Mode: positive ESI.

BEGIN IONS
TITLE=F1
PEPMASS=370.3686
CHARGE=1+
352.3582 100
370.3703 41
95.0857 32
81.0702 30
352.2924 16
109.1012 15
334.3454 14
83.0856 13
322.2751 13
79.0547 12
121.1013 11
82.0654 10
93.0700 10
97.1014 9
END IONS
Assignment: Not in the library, but it fragments like SPB 17:1;O2 offset by +84.0939 = +C6H12. Likely C23H47NO2, observed as [M+H]+. The scaffold is a hypothesis. Observed at 679 s.
Peak assignments: 370.3703 C23H48NO2+ (precursor); 352.3582 C23H46NO+ (loss of H2O); 121.1013 C9H13+; 109.1012 C8H13+; 97.1014 C7H13+; 95.0857 C7H11+; 93.0700 C7H9+; 83.0856 C6H11+; 82.0654 C5H8N+; 81.0702 C6H9+; 79.0547 C6H7+

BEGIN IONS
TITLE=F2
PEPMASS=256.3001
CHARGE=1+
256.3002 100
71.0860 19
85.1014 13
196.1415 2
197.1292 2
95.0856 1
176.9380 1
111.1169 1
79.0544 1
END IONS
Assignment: Ion formula C17H38N+; adduct and structure open. Observed at 648 s.
Peak assignments: 256.3002 C17H38N+ (precursor); 85.1014 C6H13+; 71.0860 C5H11+

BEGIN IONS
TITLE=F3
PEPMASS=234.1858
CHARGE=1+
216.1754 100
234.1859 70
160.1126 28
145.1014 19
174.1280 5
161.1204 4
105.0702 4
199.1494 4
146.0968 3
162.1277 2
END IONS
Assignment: Ion C15H24NO+, likely [M+H]+ of C15H23NO; structure open. Observed at 489 s.
Possible structures for C15H23NO [M+H]+ (probability): 0.10 Cananodine, Cc1ccc2c(n1)CC(C(C)(C)O)CCC2C; 0.90 something else
Peak assignments: 234.1859 C15H24NO+ (precursor); 216.1754 C15H22N+ (loss of H2O); 174.1280 C12H16N+ (loss of C3H8O); 160.1126 C11H14N+ (loss of C4H10O); 145.1014 C11H13+ (loss of C4H11NO)

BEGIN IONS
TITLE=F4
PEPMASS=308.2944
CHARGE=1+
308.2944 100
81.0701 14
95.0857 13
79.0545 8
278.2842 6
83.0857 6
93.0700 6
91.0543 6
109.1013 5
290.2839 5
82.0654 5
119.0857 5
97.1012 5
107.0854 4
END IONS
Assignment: Ion formula C20H38NO+; adduct and structure open. Observed at 626 s.
Peak assignments: 308.2944 C20H38NO+ (precursor); 290.2839 C20H36N+ (loss of H2O); 278.2842 C19H36N+ (loss of CH2O); 119.0857 C9H11+; 109.1013 C8H13+; 107.0854 C8H11+; 97.1012 C7H13+; 95.0857 C7H11+; 93.0700 C7H9+; 91.0543 C7H7+; 83.0857 C6H11+; 82.0654 C5H8N+; 81.0701 C6H9+; 79.0545 C6H7+

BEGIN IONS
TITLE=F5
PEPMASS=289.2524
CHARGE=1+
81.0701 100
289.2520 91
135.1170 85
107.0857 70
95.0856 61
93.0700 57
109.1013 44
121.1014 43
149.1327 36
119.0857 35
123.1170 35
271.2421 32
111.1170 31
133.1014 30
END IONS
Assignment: Ion formula C20H33O+; adduct and structure open. Observed at 687 s.
Peak assignments: 289.2520 C20H33O+ (precursor); 271.2421 C20H31+ (loss of H2O); 149.1327 C11H17+; 135.1170 C10H15+; 133.1014 C10H13+; 123.1170 C9H15+; 121.1014 C9H13+; 119.0857 C9H11+; 111.1170 C8H15+; 109.1013 C8H13+; 107.0857 C8H11+; 95.0856 C7H11+; 93.0700 C7H9+; 81.0701 C6H9+

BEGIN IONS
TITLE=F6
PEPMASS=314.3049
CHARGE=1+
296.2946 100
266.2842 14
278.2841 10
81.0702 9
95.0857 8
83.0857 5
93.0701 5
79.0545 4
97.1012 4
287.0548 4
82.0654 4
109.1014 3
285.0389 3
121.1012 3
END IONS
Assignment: Level 3: related to SPB 17:1;O2, with +C2H4 (+28.0313 Da). Ion C19H40NO2+, neutral C19H39NO2. The formula is firmer than the structure. Observed at 617 s.
Peak assignments: 296.2946 C19H38NO+ (loss of H2O); 278.2841 C19H36N+ (loss of 2 H2O); 266.2842 C18H36N+ (loss of CH4O2); 121.1012 C9H13+; 109.1014 C8H13+; 97.1012 C7H13+; 95.0857 C7H11+; 93.0701 C7H9+; 83.0857 C6H11+; 82.0654 C5H8N+; 81.0702 C6H9+; 79.0545 C6H7+

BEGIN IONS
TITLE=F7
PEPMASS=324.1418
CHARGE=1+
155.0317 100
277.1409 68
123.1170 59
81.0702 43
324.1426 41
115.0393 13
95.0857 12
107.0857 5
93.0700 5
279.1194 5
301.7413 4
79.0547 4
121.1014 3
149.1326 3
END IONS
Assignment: Ion C14H23NNaO6+, likely [M+Na]+ of C14H23NO6; structure open. Observed at 680 s.
Peak assignments: 324.1426 C14H23NNaO6+ (precursor); 279.1194 C13H20NaO5+ (loss of CH3NO); 155.0317 C5H8NaO4+; 123.1170 C9H15+; 115.0393 C5H7O3+; 107.0857 C8H11+; 95.0857 C7H11+; 93.0700 C7H9+; 81.0702 C6H9+; 79.0547 C6H7+

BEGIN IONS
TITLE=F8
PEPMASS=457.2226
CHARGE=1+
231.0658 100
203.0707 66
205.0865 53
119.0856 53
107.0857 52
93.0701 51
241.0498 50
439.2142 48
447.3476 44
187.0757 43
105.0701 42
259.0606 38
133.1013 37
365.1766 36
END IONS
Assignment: Ion formula probably C26H33O7+. Observed at 700 s.
Peak assignments: 439.2142 C26H31O6+ (loss of H2O); 365.1766 C23H25O4+ (loss of C3H8O3); 259.0606 C14H11O5+; 241.0498 C14H9O4+; 231.0658 C13H11O4+; 205.0865 C12H13O3+; 203.0707 C12H11O3+; 187.0757 C12H11O2+; 133.1013 C10H13+; 119.0856 C9H11+; 107.0857 C8H11+; 105.0701 C8H9+; 93.0701 C7H9+

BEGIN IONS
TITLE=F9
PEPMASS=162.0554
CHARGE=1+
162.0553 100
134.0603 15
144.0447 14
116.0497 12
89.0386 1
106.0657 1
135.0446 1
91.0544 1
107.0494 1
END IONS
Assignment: Ion C9H8NO2+, likely [M+H]+ of C9H7NO2; structure open. Observed at 495 s.
Possible structures for C9H7NO2 [M+H]+ (probability): 0.06 Quinoline-4,8-diol, Oc1ccnc2c(O)cccc12; 0.05 quinoline-2,6-diol, Oc1ccc2nc(O)ccc2c1; 0.04 1,5-isoquinolinediol, O=c1[nH]ccc2c(O)cccc12; 0.04 4,6-Dihydroxyquinoline, O=c1cc[nH]c2ccc(O)cc12; 0.81 something else
Peak assignments: 162.0553 C9H8NO2+ (precursor); 144.0447 C9H6NO+ (loss of H2O); 135.0446 C8H7O2+ (loss of HCN); 134.0603 C8H8NO+ (loss of CO); 116.0497 C8H6N+ (loss of CH2O2); 107.0494 C7H7O+ (loss of C2HNO); 106.0657 C7H8N+ (loss of C2O2); 91.0544 C7H7+ (loss of C2HNO2); 89.0386 C7H5+ (loss of C2H3NO2)

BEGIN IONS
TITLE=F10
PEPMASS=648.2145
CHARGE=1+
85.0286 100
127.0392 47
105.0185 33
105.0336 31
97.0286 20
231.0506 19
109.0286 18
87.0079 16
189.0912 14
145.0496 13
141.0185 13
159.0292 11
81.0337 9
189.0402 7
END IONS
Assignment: Ion C27H38NO17+, likely [M+NH4]+ of C27H34O17; structure open. Observed at 545 s.
Peak assignments: 231.0506 C9H11O7+; 189.0912 C12H13O2+; 189.0402 C7H9O6+; 159.0292 C6H7O5+; 145.0496 C6H9O4+; 141.0185 C6H5O4+; 127.0392 C6H7O3+; 109.0286 C6H5O2+; 105.0336 C7H5O+; 105.0185 C3H5O4+; 97.0286 C5H5O2+; 87.0079 C3H3O3+; 85.0286 C4H5O2+; 81.0337 C5H5O+

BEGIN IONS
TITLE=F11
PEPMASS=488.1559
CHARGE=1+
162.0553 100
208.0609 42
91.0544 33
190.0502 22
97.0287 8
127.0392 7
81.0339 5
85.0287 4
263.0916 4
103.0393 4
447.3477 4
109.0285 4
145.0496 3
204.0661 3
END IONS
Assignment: Ion C24H26NO10+, likely [M+H]+ of C24H25NO10; structure open. Observed at 560 s.
Peak assignments: 263.0916 C14H15O5+; 208.0609 C10H10NO4+; 190.0502 C10H8NO3+; 162.0553 C9H8NO2+; 127.0392 C6H7O3+; 97.0287 C5H5O2+; 91.0544 C7H7+; 85.0287 C4H5O2+; 81.0339 C5H5O+

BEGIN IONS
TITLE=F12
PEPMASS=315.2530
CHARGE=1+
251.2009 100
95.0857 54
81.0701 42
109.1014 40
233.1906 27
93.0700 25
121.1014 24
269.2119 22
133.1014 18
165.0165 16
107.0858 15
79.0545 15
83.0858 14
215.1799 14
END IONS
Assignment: Ion C18H35O4+, likely [M+H]+ of C18H34O4; structure open. Observed at 706 s.
Peak assignments: 269.2119 C16H29O3+ (loss of C2H6O); 251.2009 C16H27O2+ (loss of C2H8O2); 233.1906 C16H25O+ (loss of C2H10O3); 215.1799 C16H23+; 133.1014 C10H13+; 121.1014 C9H13+; 109.1014 C8H13+; 107.0858 C8H11+; 95.0857 C7H11+; 93.0700 C7H9+; 83.0858 C6H11+; 81.0701 C6H9+; 79.0545 C6H7+

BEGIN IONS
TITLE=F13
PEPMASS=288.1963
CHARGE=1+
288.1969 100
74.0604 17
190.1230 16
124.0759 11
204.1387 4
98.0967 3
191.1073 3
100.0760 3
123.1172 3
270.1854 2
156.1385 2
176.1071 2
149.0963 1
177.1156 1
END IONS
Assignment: Ion formula C18H26NO2+; adduct and structure open. Observed at 494 s.
Peak assignments: 288.1969 C18H26NO2+ (precursor); 270.1854 C18H24NO+ (loss of H2O); 204.1387 C13H18NO+ (loss of C5H8O); 191.1073 C12H15O2+ (loss of C6H11N); 190.1230 C12H16NO+ (loss of C6H10O); 176.1071 C11H14NO+; 156.1385 C9H18NO+; 149.0963 C10H13O+; 124.0759 C7H10NO+; 123.1172 C9H15+; 100.0760 C5H10NO+; 98.0967 C6H12N+; 74.0604 C3H8NO+

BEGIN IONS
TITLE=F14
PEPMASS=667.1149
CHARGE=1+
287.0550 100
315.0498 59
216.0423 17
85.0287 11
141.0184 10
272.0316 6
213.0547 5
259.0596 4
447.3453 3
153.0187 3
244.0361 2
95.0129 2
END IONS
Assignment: Ion formula C28H27O19+; adduct and structure open. Observed at 616 s.
Peak assignments: 315.0498 C16H11O7+; 287.0550 C15H11O6+; 259.0596 C14H11O5+; 216.0423 C12H8O4+•; 213.0547 C13H9O3+; 141.0184 C6H5O4+; 85.0287 C4H5O2+

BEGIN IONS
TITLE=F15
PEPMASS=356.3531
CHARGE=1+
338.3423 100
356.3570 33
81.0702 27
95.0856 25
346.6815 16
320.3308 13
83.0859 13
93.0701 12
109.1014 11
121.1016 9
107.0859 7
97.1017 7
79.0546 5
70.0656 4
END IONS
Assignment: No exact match. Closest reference: FA 22:1 ([M+H]+ 339.3258), shifted by +17.0265 (+H3N). Ion formula C22H46NO2+. The scaffold is a hypothesis. Observed at 661 s.
Peak assignments: 356.3570 C22H46NO2+ (precursor); 338.3423 C22H44NO+ (loss of H2O); 320.3308 C22H42N+ (loss of 2 H2O); 121.1016 C9H13+; 109.1014 C8H13+; 107.0859 C8H11+; 97.1017 C7H13+; 95.0856 C7H11+; 93.0701 C7H9+; 83.0859 C6H11+; 81.0702 C6H9+

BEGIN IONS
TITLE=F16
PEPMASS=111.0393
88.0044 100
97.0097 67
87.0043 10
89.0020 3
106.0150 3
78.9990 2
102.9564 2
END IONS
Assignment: No annotation. Observed at 583 s.

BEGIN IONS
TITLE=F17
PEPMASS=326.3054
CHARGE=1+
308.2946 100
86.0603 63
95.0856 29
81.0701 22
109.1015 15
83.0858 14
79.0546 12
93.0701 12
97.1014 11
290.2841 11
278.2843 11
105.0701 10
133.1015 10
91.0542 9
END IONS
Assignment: Ion formula C20H40NO2+; adduct and structure open. Observed at 614 s.
Peak assignments: 308.2946 C20H38NO+ (loss of H2O); 290.2841 C20H36N+ (loss of 2 H2O); 278.2843 C19H36N+ (loss of CH4O2); 133.1015 C10H13+; 109.1015 C8H13+; 105.0701 C8H9+; 97.1014 C7H13+; 95.0856 C7H11+; 93.0701 C7H9+; 91.0542 C7H7+; 86.0603 C4H8NO+; 83.0858 C6H11+; 81.0701 C6H9+; 79.0546 C6H7+

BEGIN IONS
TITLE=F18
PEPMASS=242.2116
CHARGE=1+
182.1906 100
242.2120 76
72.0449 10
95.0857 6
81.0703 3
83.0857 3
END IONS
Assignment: Ion C14H28NO2+, likely [M+H]+ of C14H27NO2; structure open. Observed at 543 s.
Peak assignments: 242.2120 C14H28NO2+ (precursor); 182.1906 C12H24N+ (loss of C2H4O2); 95.0857 C7H11+; 72.0449 C3H6NO+

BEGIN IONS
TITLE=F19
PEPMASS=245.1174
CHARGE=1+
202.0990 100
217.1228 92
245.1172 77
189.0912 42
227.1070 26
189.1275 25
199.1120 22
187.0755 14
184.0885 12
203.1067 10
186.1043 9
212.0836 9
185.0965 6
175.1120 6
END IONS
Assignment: Ion formula C15H17O3+; adduct and structure open. Observed at 696 s.
Peak assignments: 245.1172 C15H17O3+ (precursor); 227.1070 C15H15O2+ (loss of H2O); 217.1228 C14H17O2+ (loss of CO); 203.1067 C13H15O2+ (loss of C2H2O); 202.0990 C13H14O2+•; 199.1120 C14H15O+ (loss of CH2O2); 189.1275 C13H17O+ (loss of C2O2); 189.0912 C12H13O2+ (loss of C3H4O); 187.0755 C12H11O2+ (loss of C3H6O); 185.0965 C13H13O+ (loss of C2H4O2); 184.0885 C13H12O+•; 175.1120 C12H15O+ (loss of C3H2O2)

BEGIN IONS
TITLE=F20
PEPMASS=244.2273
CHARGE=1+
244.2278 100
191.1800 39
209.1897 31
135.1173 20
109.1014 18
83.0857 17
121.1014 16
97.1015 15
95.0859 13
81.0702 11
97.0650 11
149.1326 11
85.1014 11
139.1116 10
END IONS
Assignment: Ion formula C14H30NO2+; adduct and structure open. Observed at 535 s.
Possible structures (probability): 0.19 delta-Tetradecalactone, CCCCCCCCCC1CCCC(=O)O1 as [M+NH4]+; 0.05 gamma-Tetradecalactone, CCCCCCCCCCC1CCC(=O)O1 as [M+NH4]+; 0.03 13-aminotetradecanoic acid, CC(N)CCCCCCCCCCCC(=O)O as [M+H]+; 0.73 something else
Peak assignments: 244.2278 C14H30NO2+ (precursor); 209.1897 C14H25O+ (loss of H2O + NH3); 191.1800 C14H23+ (loss of 2 H2O + NH3); 149.1326 C11H17+ (loss of C3H13NO2); 121.1014 C9H13+; 109.1014 C8H13+; 97.1015 C7H13+; 97.0650 C6H9O+; 95.0859 C7H11+; 85.1014 C6H13+; 83.0857 C6H11+; 81.0702 C6H9+

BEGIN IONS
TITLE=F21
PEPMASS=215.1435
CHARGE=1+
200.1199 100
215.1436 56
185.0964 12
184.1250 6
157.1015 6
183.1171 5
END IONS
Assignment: Ion formula C15H19O+; adduct and structure open. Observed at 684 s.
Peak assignments: 215.1436 C15H19O+ (precursor); 200.1199 C14H16O+•; 185.0964 C13H13O+ (loss of C2H6); 183.1171 C14H15+ (loss of CH4O); 157.1015 C12H13+ (loss of C3H6O)

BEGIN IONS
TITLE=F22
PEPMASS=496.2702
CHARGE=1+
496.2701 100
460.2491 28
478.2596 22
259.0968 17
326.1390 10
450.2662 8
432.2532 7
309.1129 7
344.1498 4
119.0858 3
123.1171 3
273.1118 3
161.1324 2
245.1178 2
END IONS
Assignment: Ion formula probably C29H38NO6+. Observed at 551 s.
Peak assignments: 496.2701 C29H38NO6+ (precursor); 478.2596 C29H36NO5+ (loss of H2O); 460.2491 C29H34NO4+ (loss of 2 H2O); 450.2662 C28H36NO4+ (loss of CH2O2); 432.2532 C28H34NO3+ (loss of CH2O2 + H2O); 344.1498 C19H22NO5+; 326.1390 C19H20NO4+; 309.1129 C19H17O4+; 273.1118 C16H17O4+; 259.0968 C15H15O4+; 245.1178 C15H17O3+; 161.1324 C12H17+; 123.1171 C9H15+; 119.0858 C9H11+

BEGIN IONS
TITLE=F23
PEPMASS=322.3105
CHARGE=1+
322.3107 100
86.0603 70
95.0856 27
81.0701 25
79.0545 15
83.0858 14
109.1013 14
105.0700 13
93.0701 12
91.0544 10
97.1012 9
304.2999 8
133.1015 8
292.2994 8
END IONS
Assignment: Ion formula C21H40NO+; adduct and structure open. Observed at 636 s.
Peak assignments: 322.3107 C21H40NO+ (precursor); 304.2999 C21H38N+ (loss of H2O); 292.2994 C20H38N+ (loss of CH2O); 133.1015 C10H13+; 109.1013 C8H13+; 105.0700 C8H9+; 97.1012 C7H13+; 95.0856 C7H11+; 93.0701 C7H9+; 91.0544 C7H7+; 86.0603 C4H8NO+; 83.0858 C6H11+; 81.0701 C6H9+; 79.0545 C6H7+

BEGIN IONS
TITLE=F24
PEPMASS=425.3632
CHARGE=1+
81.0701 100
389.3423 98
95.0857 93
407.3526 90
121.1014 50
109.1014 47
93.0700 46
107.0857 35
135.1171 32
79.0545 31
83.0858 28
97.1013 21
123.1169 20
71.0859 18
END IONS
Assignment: Ion formula C26H49O4+; adduct and structure open. Observed at 709 s.
Peak assignments: 407.3526 C26H47O3+ (loss of H2O); 389.3423 C26H45O2+ (loss of 2 H2O); 135.1171 C10H15+; 123.1169 C9H15+; 121.1014 C9H13+; 109.1014 C8H13+; 107.0857 C8H11+; 97.1013 C7H13+; 95.0857 C7H11+; 93.0700 C7H9+; 83.0858 C6H11+; 81.0701 C6H9+; 79.0545 C6H7+; 71.0859 C5H11+

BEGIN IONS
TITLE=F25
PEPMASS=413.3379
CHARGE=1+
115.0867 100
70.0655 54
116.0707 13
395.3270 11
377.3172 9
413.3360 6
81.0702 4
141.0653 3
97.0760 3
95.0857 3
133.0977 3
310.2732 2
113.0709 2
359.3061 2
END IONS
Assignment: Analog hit: FA 16:1 amide of ornithine | [M+H]+ | delta +44.0262 | +C2H4O. Ion C23H45N2O4+, neutral C23H44N2O4. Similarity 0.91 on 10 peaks. Observed at 604 s.
Peak assignments: 413.3360 C23H45N2O4+ (precursor); 395.3270 C23H43N2O3+ (loss of H2O); 377.3172 C23H41N2O2+ (loss of 2 H2O); 133.0977 C5H13N2O2+; 116.0707 C5H10NO2+; 115.0867 C5H11N2O+; 97.0760 C5H9N2+; 95.0857 C7H11+; 81.0702 C6H9+; 70.0655 C4H8N+

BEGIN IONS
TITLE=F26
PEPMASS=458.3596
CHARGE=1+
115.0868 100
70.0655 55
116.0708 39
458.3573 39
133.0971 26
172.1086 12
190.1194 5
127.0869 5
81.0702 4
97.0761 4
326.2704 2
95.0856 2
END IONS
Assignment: Ion formula C24H48N3O5+; adduct and structure open. Class: Carboxylic acids and derivatives. Observed at 609 s.
Peak assignments: 458.3573 C24H48N3O5+ (precursor); 190.1194 C7H16N3O3+; 172.1086 C7H14N3O2+; 133.0971 C5H13N2O2+; 127.0869 C6H11N2O+; 116.0708 C5H10NO2+; 115.0868 C5H11N2O+; 81.0702 C6H9+; 70.0655 C4H8N+

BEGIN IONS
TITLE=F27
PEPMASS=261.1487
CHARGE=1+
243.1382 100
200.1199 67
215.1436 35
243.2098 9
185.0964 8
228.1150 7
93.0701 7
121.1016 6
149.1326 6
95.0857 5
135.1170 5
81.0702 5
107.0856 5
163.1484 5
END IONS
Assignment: Ion formula C16H21O3+; adduct and structure open. Observed at 685 s.
Peak assignments: 243.1382 C16H19O2+ (loss of H2O); 215.1436 C15H19O+ (loss of CH2O2); 200.1199 C14H16O+•; 185.0964 C13H13O+ (loss of C3H8O2); 163.1484 C12H19+ (loss of C4H2O3); 149.1326 C11H17+; 135.1170 C10H15+; 121.1016 C9H13+; 107.0856 C8H11+; 95.0857 C7H11+; 93.0701 C7H9+; 81.0702 C6H9+

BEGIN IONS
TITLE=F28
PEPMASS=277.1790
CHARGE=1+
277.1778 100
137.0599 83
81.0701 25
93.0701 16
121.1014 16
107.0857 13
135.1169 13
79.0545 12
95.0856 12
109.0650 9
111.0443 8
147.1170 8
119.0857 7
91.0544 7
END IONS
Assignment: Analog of 4,4a-Dimethyl-6-prop-1-en-2-yl-1,3,4,5,6,7-hexahydronaphthalen-2-one (C=C(C)C1CC=C2CC(=O)CC(C)C2(C)C1); mass difference +58.0055, +C2H2O2. So [M+H]+ of C17H24O3. The scaffold is a hypothesis. Observed at 641 s.
Peak assignments: 277.1778 C17H25O3+ (precursor); 137.0599 C8H9O2+; 135.1169 C10H15+; 121.1014 C9H13+; 119.0857 C9H11+; 111.0443 C6H7O2+; 109.0650 C7H9O+; 107.0857 C8H11+; 95.0856 C7H11+; 93.0701 C7H9+; 91.0544 C7H7+; 81.0701 C6H9+; 79.0545 C6H7+

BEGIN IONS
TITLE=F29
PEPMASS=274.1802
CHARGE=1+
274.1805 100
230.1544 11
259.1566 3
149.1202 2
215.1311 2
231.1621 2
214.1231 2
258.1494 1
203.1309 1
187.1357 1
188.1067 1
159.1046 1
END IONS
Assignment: Ion formula C17H24NO2+; adduct and structure open. Observed at 517 s.
Peak assignments: 274.1805 C17H24NO2+ (precursor); 259.1566 C16H21NO2+•; 258.1494 C16H20NO2+ (loss of CH4); 231.1621 C15H21NO+•; 230.1544 C15H20NO+ (loss of C2H4O); 215.1311 C14H17NO+•; 214.1231 C14H16NO+ (loss of C3H8O); 203.1309 C13H17NO+•; 188.1067 C12H14NO+ (loss of C5H10O); 187.1357 C13H17N+•; 149.1202 C10H15N+•

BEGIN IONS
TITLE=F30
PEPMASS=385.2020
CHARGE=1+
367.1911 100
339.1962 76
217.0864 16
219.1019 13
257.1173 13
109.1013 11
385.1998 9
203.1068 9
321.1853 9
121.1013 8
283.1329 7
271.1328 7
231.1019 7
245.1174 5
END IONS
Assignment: Ion formula probably C23H29O5+. Observed at 694 s.
Peak assignments: 385.1998 C23H29O5+ (precursor); 367.1911 C23H27O4+ (loss of H2O); 339.1962 C22H27O3+ (loss of CH2O2); 321.1853 C22H25O2+ (loss of CH2O2 + H2O); 283.1329 C18H19O3+; 271.1328 C17H19O3+; 257.1173 C16H17O3+; 245.1174 C15H17O3+; 231.1019 C14H15O3+; 219.1019 C13H15O3+; 217.0864 C13H13O3+; 203.1068 C13H15O2+; 121.1013 C9H13+; 109.1013 C8H13+

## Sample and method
Organism or sample type: Solanum lycopersicum
MS platform: Q Exactive
Study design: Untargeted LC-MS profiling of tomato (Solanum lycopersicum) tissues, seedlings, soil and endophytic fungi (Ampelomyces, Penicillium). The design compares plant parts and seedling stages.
This injection: extract: moist swab (50% ethanol); method: Scherzo column, positive ESI, Q Exactive; material: Surface
Title: Tomato Endophyte Positive Mode
